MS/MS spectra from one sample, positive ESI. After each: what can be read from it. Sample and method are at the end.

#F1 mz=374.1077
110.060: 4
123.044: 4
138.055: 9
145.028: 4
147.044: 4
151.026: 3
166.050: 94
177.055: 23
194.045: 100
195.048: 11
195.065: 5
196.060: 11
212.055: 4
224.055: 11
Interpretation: Level 3: C15H19NO10 | [M+H]+ | DIMBOA + O-Hex or isomer | COc1ccc2c(c1)OC(OC1OC(CO)C(O)C(O)C1O)C(=O)N2O. Belongs to Organooxygen compounds. It comes off at 1.9 min.
Peak assignments: 110.060 C6H8NO+ | 138.055 C7H8NO2+ | 166.050 C8H8NO3+ | 194.045 C9H8NO4+ | 195.065 C10H11O4+ | 196.060 C9H10NO4+ | 212.055 C9H10NO5+

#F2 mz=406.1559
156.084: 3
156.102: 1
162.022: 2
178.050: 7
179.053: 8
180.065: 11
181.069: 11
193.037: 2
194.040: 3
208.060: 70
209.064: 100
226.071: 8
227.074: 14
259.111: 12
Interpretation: No confident match or formula. It comes off at 2.0 min.

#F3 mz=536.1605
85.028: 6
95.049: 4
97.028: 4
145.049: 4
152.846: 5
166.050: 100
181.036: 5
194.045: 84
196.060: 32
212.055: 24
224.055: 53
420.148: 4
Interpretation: Likely formula C21H29NO15 ([M+H]+, ion C21H30NO15+). Class: Benzoxazines. (p = 0.95). It comes off at 1.9 min.
Peak assignments: 85.028 C4H5O2+ | 95.049 C6H7O+ | 97.028 C5H5O2+ | 145.049 C6H9O4+ | 166.050 C8H8NO3+ | 194.045 C9H8NO4+ | 196.060 C9H10NO4+ | 212.055 C9H10NO5+ | 224.055 C10H10NO5+
Possible structures for C21H29NO15 [M+H]+ (probability): DIBOA dihexose, COc1ccc2c(c1)OC(OC1OC(CO)C(O)C(OC3OC(CO)C(O)C(O)C3O)C1O)C(=O)N2O (0.14) | COc1ccc2c(c1)OC(OC1OC(CO)C(OC3OC(CO)C(O)C(O)C3O)C(O)C1O)C(=O)N2O (in silico) (0.04) | none of these (0.82)

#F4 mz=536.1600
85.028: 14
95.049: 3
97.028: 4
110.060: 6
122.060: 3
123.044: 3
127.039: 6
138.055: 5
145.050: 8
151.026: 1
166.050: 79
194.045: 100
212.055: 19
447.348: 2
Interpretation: Composition C21H30NO15+; not identified further. Class: Benzoxazines. (p = 1.00). It comes off at 2.0 min.
Peak assignments: 85.028 C4H5O2+ | 97.028 C5H5O2+ | 110.060 C6H8NO+ | 127.039 C6H7O3+ | 138.055 C7H8NO2+ | 145.050 C6H9O4+ | 166.050 C8H8NO3+ | 194.045 C9H8NO4+ | 212.055 C9H10NO5+

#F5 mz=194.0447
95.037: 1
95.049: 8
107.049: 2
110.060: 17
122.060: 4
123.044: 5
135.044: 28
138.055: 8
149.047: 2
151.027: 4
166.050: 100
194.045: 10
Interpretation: Composition C9H8NO4+; not identified further. Possibly formed in the source. (p = 1.00). It comes off at 1.9 min.
Peak assignments: 95.049 C6H7O+ (loss of C3HNO3) | 110.060 C6H8NO+ (loss of C3O3) | 123.044 C7H7O2+ (loss of C2HNO2) | 135.044 C8H7O2+ (loss of CHNO2) | 138.055 C7H8NO2+ (loss of C2O2) | 166.050 C8H8NO3+ (loss of CO) | 194.045 C9H8NO4+ precursor

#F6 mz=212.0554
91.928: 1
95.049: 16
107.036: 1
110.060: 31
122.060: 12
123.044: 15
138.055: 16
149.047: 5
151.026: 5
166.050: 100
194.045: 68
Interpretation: Composition C9H10NO5+; not identified further. Class: Benzoxazines. (p = 1.00). It comes off at 1.9 min.
Peak assignments: 95.049 C6H7O+ | 110.060 C6H8NO+ | 122.060 C7H8NO+ (loss of C2H2O4) | 123.044 C7H7O2+ (loss of C2H3NO3) | 138.055 C7H8NO2+ (loss of C2H2O3) | 166.050 C8H8NO3+ (loss of CH2O2) | 194.045 C9H8NO4+ (loss of H2O)

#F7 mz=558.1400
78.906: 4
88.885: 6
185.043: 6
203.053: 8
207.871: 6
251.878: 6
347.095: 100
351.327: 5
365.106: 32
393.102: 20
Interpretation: Likely formula C21H29NO15 ([M+Na]+, ion C21H29NNaO15+). (p = 0.96). It comes off at 2.0 min.
Peak assignments: 185.043 C6H10NaO5+ | 203.053 C6H12NaO6+ | 347.095 C12H20NaO10+ | 365.106 C12H22NaO11+ | 393.102 C15H21O12+
Possible structures for C21H29NO15 [M+Na]+ (probability): COc1ccc2c(c1)OC(OC1OC(COC3OC(CO)C(O)C(O)C3O)C(O)C(O)C1O)C(=O)N2O (in silico) (0.07) | COc1ccc2c(c1)OC(OC1OC(CO)C(OC3OC(CO)C(O)C(O)C3O)C(O)C1O)C(=O)N2O (in silico) (0.05) | none of these (0.88)

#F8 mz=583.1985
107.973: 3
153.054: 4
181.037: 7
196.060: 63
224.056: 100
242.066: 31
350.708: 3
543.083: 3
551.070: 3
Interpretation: Likely formula C22H31NO16 ([M+NH4]+, ion C22H35N2O16+). (p = 0.98). It comes off at 1.9 min.
Peak assignments: 153.054 C8H9O3+ | 196.060 C9H10NO4+ | 224.056 C10H10NO5+ | 242.066 C10H12NO6+

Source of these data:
Organism: Zea mays, Bacillus subtilis
Instrument: Q-Exactive
Preparation in this study: Plant tissue extracts analysed by untargeted LC-MS/MS on a Q-Exactive.
Material: root
Time: time point T1
Dataset: Corn Time Laps II
Keywords: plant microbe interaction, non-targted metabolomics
